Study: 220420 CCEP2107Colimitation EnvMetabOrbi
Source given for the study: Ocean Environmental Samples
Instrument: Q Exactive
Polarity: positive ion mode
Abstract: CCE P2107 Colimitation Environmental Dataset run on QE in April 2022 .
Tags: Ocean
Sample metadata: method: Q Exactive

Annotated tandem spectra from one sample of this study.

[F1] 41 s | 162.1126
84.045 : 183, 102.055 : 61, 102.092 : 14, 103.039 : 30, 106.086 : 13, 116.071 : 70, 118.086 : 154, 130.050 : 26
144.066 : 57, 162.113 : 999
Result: The ion is C7H16NO3+.
Assigned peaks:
  m/z 162.113 C7H16NO3+ (precursor)
  m/z 118.086 C5H12NO2+
  m/z 116.071 C5H10NO2+
  m/z 106.086 C4H12NO2+
  m/z 103.039 C4H7O3+
  m/z 102.092 C5H12NO+
  m/z 102.055 C4H8NO2+
  m/z 84.045 C4H6NO+

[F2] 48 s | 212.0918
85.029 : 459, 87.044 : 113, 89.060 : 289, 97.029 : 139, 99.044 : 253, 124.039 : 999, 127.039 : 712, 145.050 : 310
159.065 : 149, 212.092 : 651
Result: C10H14NO4+ fits the precursor and fragments; [M+H]+ of C10H13NO4. Structure not assigned.
Assigned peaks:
  m/z 212.092 C10H14NO4+ (precursor)
  m/z 159.065 C7H11O4+
  m/z 145.050 C6H9O4+
  m/z 127.039 C6H7O3+
  m/z 124.039 C6H6NO2+
  m/z 99.044 C5H7O2+
  m/z 97.029 C5H5O2+
  m/z 89.060 C4H9O2+
  m/z 87.044 C4H7O2+
  m/z 85.029 C4H5O2+

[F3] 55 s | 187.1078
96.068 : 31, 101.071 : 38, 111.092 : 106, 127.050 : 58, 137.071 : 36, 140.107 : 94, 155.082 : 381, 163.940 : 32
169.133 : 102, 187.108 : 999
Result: The ion is C8H15N2O3+.
Assigned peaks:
  m/z 187.108 C8H15N2O3+ (precursor)
  m/z 155.082 C7H11N2O2+
  m/z 137.071 C7H9N2O+
  m/z 127.050 C5H7N2O2+
  m/z 111.092 C6H11N2+
  m/z 101.071 C4H9N2O+

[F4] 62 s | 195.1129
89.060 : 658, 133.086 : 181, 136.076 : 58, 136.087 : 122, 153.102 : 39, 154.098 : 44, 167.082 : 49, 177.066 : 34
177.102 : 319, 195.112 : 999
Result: The ion is C10H15N2O2+.
Assigned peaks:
  m/z 195.112 C10H15N2O2+ (precursor)
  m/z 177.102 C10H13N2O+
  m/z 167.082 C8H11N2O2+
  m/z 153.102 C8H13N2O+
  m/z 136.076 C8H10NO+
Possible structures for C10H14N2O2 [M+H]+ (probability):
  Laccarin, CC(O)=C1C(O)=NC2C1=NCCC2C 12%
  something else 88%

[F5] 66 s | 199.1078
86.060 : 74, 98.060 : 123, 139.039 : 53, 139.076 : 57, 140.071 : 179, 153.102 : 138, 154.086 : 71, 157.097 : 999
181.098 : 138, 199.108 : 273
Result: The ion is C9H15N2O3+.
Assigned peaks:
  m/z 199.108 C9H15N2O3+ (precursor)
  m/z 181.098 C9H13N2O2+
  m/z 157.097 C7H13N2O2+
  m/z 154.086 C8H12NO2+
  m/z 153.102 C8H13N2O+
  m/z 140.071 C7H10NO2+
  m/z 139.076 C8H11O2+
  m/z 139.039 C7H7O3+
  m/z 98.060 C5H8NO+
  m/z 86.060 C4H8NO+

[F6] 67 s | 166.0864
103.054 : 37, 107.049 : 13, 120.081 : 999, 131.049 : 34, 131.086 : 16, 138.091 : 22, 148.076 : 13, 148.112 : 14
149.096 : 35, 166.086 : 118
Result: Best structure, with high confidence: Phenylalanine, NC(Cc1ccccc1)C(=O)O (C9H11NO2, [M+H]+). Class: Carboxylic acids and derivatives.
Assigned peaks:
  m/z 166.086 C9H12NO2+ (precursor)
  m/z 120.081 C8H10N+ phenylalanine immonium
Possible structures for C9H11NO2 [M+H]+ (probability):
  Phenylalanine, NC(Cc1ccccc1)C(=O)O 93%
  something else 7%

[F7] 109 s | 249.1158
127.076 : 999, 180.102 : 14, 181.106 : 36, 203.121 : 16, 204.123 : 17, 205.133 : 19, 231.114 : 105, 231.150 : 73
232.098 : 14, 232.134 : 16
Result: Unassigned.

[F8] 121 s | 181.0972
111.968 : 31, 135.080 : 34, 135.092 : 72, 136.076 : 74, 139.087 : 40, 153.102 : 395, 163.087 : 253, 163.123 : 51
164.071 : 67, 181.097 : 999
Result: The ion is C9H13N2O2+.
Assigned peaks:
  m/z 181.097 C9H13N2O2+ (precursor)
  m/z 164.071 C9H10NO2+
  m/z 163.087 C9H11N2O+
  m/z 153.102 C8H13N2O+
  m/z 139.087 C7H11N2O+
  m/z 136.076 C8H10NO+
  m/z 135.092 C8H11N2+

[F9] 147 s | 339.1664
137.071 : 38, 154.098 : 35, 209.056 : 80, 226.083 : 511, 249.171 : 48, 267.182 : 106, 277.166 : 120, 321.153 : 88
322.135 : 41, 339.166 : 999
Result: Ion formula probably C15H23N4O5+.
Assigned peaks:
  m/z 339.166 C15H23N4O5+ (precursor)
  m/z 277.166 C14H21N4O2+
  m/z 267.182 C13H23N4O2+
  m/z 249.171 C13H21N4O+
  m/z 226.083 C9H12N3O4+
  m/z 209.056 C9H9N2O4+
  m/z 154.098 C7H12N3O+
  m/z 137.071 C7H9N2O+

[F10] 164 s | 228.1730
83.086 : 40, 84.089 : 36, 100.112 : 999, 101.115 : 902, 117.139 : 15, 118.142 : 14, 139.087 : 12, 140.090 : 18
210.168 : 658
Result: Not annotated.

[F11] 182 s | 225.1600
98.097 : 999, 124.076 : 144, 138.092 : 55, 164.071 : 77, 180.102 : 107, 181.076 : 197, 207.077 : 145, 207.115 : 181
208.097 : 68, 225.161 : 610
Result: The ion is C12H21N2O2+.
Assigned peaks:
  m/z 225.161 C12H21N2O2+ (precursor)
  m/z 180.102 C10H14NO2+
  m/z 138.092 C8H12NO+
  m/z 124.076 C7H10NO+
  m/z 98.097 C6H12N+

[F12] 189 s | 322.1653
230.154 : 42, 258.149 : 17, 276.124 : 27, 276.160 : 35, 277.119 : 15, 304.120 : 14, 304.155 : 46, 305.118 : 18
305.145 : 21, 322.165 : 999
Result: Ion C17H24NO5+, likely [M+H]+ of C17H23NO5; structure open.
Assigned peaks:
  m/z 322.165 C17H24NO5+ (precursor)
  m/z 304.155 C17H22NO4+
  m/z 276.160 C16H22NO3+
  m/z 276.124 C15H18NO4+
  m/z 258.149 C16H20NO2+
  m/z 230.154 C15H20NO+

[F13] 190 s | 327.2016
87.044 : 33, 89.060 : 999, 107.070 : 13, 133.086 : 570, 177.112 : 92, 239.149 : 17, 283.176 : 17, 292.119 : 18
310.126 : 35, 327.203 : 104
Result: The ion is C14H31O8+. Class: Organooxygen compounds.
Assigned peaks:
  m/z 327.203 C14H31O8+ (precursor)
  m/z 177.112 C8H17O4+
  m/z 89.060 C4H9O2+

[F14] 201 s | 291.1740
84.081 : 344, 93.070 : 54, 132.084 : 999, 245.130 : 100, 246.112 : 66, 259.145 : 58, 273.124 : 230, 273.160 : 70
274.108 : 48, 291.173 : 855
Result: Ion C13H27N2O3S+, likely [M+H]+ of C13H26N2O3S; structure open. Class: Carboxylic acids and derivatives.
Assigned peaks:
  m/z 291.173 C13H27N2O3S+ (precursor)
  m/z 132.084 C6H14NS+
  m/z 93.070 C7H9+
  m/z 84.081 C5H10N+

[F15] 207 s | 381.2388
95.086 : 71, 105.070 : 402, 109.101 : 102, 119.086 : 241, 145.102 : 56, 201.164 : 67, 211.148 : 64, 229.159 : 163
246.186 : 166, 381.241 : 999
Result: C20H33N2O5+ fits the precursor and fragments; [M+H]+ of C20H32N2O5. Structure not assigned.
Assigned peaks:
  m/z 381.241 C20H33N2O5+ (precursor)
  m/z 246.186 C16H24NO+
  m/z 229.159 C16H21O+
  m/z 201.164 C15H21+
  m/z 145.102 C11H13+
  m/z 119.086 C9H11+
  m/z 109.101 C8H13+
  m/z 105.070 C8H9+
  m/z 95.086 C7H11+

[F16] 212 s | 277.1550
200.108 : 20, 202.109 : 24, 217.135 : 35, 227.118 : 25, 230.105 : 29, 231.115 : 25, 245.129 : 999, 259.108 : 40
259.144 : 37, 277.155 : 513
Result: Ion formula probably C15H21N2O3+.
Assigned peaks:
  m/z 277.155 C15H21N2O3+ (precursor)
  m/z 245.129 C14H17N2O2+

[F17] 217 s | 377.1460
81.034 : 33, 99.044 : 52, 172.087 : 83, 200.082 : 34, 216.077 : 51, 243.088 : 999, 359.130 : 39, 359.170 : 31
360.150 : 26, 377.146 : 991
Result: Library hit: Riboflavin; C17H20N4O6; [M+H]+; Cc1cc2nc3c(O)nc(=O)nc-3n(CC(O)C(O)C(O)CO)c2cc1C. Class: Organoheterocyclic compounds / Pteridines and derivatives.
Assigned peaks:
  m/z 377.146 C17H21N4O6+ (precursor)
  m/z 243.088 C12H11N4O2+ (*n1c2nc(=O)nc(O)c-2nc2cc(C)c(C)cc21)
  m/z 216.077 C11H10N3O2+
  m/z 200.082 C11H10N3O+
  m/z 172.087 C10H10N3+
  m/z 99.044 C5H7O2+
  m/z 81.034 C5H5O+

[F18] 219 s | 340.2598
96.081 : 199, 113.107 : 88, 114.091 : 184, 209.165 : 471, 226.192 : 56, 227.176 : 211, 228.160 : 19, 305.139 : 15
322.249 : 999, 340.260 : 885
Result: The ion is C18H34N3O3+. Class: Lactams.
Assigned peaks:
  m/z 340.260 C18H34N3O3+ (precursor)
  m/z 322.249 C18H32N3O2+
  m/z 227.176 C12H23N2O2+
  m/z 226.192 C12H24N3O+
  m/z 209.165 C12H21N2O+
  m/z 114.091 C6H12NO+
  m/z 113.107 C6H13N2+
  m/z 96.081 C6H10N+

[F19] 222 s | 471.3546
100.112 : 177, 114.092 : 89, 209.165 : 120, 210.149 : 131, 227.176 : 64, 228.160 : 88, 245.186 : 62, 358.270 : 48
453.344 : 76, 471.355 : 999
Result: Ion C24H47N4O5+, likely [M+H]+ of C24H46N4O5; structure open. Class: Fatty Acyls.
Assigned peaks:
  m/z 471.355 C24H47N4O5+ (precursor)
  m/z 453.344 C24H45N4O4+
  m/z 358.270 C18H36N3O4+
  m/z 245.186 C12H25N2O3+
  m/z 228.160 C12H22NO3+
  m/z 227.176 C12H23N2O2+
  m/z 210.149 C12H20NO2+
  m/z 209.165 C12H21N2O+
  m/z 114.092 C6H12NO+
  m/z 100.112 C6H14N+

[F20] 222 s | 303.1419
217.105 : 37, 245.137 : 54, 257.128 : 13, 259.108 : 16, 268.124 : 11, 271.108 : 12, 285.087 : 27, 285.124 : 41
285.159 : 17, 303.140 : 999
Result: Ion C12H24NaO7+, likely [M+Na]+ of C12H24O7; structure open. Class: Carboxylic acids and derivatives. Another ion of the same compound would help confirm this.
Assigned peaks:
  m/z 303.140 C12H24NaO7+ (precursor)
  m/z 245.137 C10H22NaO5+
  m/z 217.105 C8H18NaO5+

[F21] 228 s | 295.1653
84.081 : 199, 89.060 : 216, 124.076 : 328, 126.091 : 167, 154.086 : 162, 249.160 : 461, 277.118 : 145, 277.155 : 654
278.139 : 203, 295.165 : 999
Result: Ion formula probably C15H23N2O4+. Another ion of the same compound would help confirm this.
Assigned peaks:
  m/z 295.165 C15H23N2O4+ (precursor)
  m/z 278.139 C15H20NO4+
  m/z 277.155 C15H21N2O3+
  m/z 249.160 C14H21N2O2+
  m/z 154.086 C8H12NO2+
  m/z 126.091 C7H12NO+
  m/z 124.076 C7H10NO+
  m/z 84.081 C5H10N+

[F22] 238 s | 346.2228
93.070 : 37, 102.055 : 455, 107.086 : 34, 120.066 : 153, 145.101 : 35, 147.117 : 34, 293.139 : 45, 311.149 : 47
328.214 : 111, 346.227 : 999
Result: Not annotated.

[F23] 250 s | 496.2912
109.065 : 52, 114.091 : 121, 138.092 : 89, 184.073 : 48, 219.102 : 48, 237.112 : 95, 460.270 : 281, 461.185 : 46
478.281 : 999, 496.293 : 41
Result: The ion is C26H42NO8+.
Assigned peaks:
  m/z 496.293 C26H42NO8+ (precursor)
  m/z 478.281 C26H40NO7+
  m/z 460.270 C26H38NO6+
  m/z 237.112 C13H17O4+
  m/z 219.102 C13H15O3+
  m/z 138.092 C8H12NO+
  m/z 114.091 C6H12NO+
  m/z 109.065 C7H9O+

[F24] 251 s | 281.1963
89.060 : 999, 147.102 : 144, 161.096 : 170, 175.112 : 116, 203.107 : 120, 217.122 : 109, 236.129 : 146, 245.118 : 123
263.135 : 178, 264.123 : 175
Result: Ion C13H29O6+, likely [M+H]+ of C13H28O6; structure open.
Assigned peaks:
  m/z 147.102 C7H15O3+
  m/z 89.060 C4H9O2+

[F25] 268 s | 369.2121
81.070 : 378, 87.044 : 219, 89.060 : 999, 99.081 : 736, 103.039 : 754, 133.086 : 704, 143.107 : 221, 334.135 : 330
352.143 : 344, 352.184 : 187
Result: Ion C16H33O9+, likely [M+H]+ of C16H32O9; structure open.
Assigned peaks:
  m/z 143.107 C8H15O2+
  m/z 103.039 C4H7O3+
  m/z 99.081 C6H11O+
  m/z 89.060 C4H9O2+
  m/z 87.044 C4H7O2+
  m/z 81.070 C6H9+

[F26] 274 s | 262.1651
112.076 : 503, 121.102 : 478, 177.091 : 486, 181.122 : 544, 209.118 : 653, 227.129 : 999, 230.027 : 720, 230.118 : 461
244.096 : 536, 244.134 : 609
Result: The ion is C12H24NO5+. Another ion of the same compound would help confirm this.
Assigned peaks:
  m/z 227.129 C12H19O4+
  m/z 209.118 C12H17O3+
  m/z 181.122 C11H17O2+
  m/z 177.091 C11H13O2+
  m/z 112.076 C6H10NO+

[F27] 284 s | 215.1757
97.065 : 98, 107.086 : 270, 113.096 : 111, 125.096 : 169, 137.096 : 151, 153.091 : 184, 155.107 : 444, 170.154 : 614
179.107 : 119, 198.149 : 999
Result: Ion C11H23N2O2+, likely [M+H]+ of C11H22N2O2; structure open. Class: Fatty Acyls.
Assigned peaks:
  m/z 198.149 C11H20NO2+
  m/z 170.154 C10H20NO+
  m/z 155.107 C9H15O2+
  m/z 137.096 C9H13O+
  m/z 125.096 C8H13O+
  m/z 113.096 C7H13O+
  m/z 107.086 C8H11+
  m/z 97.065 C6H9O+
Possible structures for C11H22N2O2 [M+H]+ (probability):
  N'-pentylhexanediamide, CCCCCNC(=O)CCCCC(N)=O 52%
  N'-(3-methylbutyl)hexanediamide, CC(C)CCNC(=O)CCCCC(N)=O 9%
  something else 39%

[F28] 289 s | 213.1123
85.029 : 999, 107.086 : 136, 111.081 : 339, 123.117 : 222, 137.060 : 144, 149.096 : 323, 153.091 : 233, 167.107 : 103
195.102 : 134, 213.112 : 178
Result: The ion is C11H17O4+.
Assigned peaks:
  m/z 213.112 C11H17O4+ (precursor)
  m/z 195.102 C11H15O3+
  m/z 167.107 C10H15O2+
  m/z 153.091 C9H13O2+
  m/z 149.096 C10H13O+
  m/z 137.060 C8H9O2+
  m/z 123.117 C9H15+
  m/z 111.081 C7H11O+
  m/z 107.086 C8H11+
  m/z 85.029 C4H5O2+

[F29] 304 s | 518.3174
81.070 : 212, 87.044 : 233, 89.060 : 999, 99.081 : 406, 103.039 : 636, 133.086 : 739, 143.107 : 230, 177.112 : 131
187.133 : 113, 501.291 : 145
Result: Ion C22H48NO12+, likely [M+NH4]+ of C22H44O12; structure open.
Assigned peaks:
  m/z 501.291 C22H45O12+
  m/z 187.133 C10H19O3+
  m/z 177.112 C8H17O4+
  m/z 143.107 C8H15O2+
  m/z 103.039 C4H7O3+
  m/z 99.081 C6H11O+
  m/z 89.060 C4H9O2+
  m/z 87.044 C4H7O2+
  m/z 81.070 C6H9+

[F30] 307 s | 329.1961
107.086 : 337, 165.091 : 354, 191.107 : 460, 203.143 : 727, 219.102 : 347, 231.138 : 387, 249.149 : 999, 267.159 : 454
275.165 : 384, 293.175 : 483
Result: Ion C17H29O6+, likely [M+H]+ of C17H28O6; structure open.
Assigned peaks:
  m/z 293.175 C17H25O4+
  m/z 275.165 C17H23O3+
  m/z 267.159 C15H23O4+
  m/z 249.149 C15H21O3+
  m/z 231.138 C15H19O2+
  m/z 203.143 C14H19O+
  m/z 165.091 C10H13O2+
  m/z 107.086 C8H11+
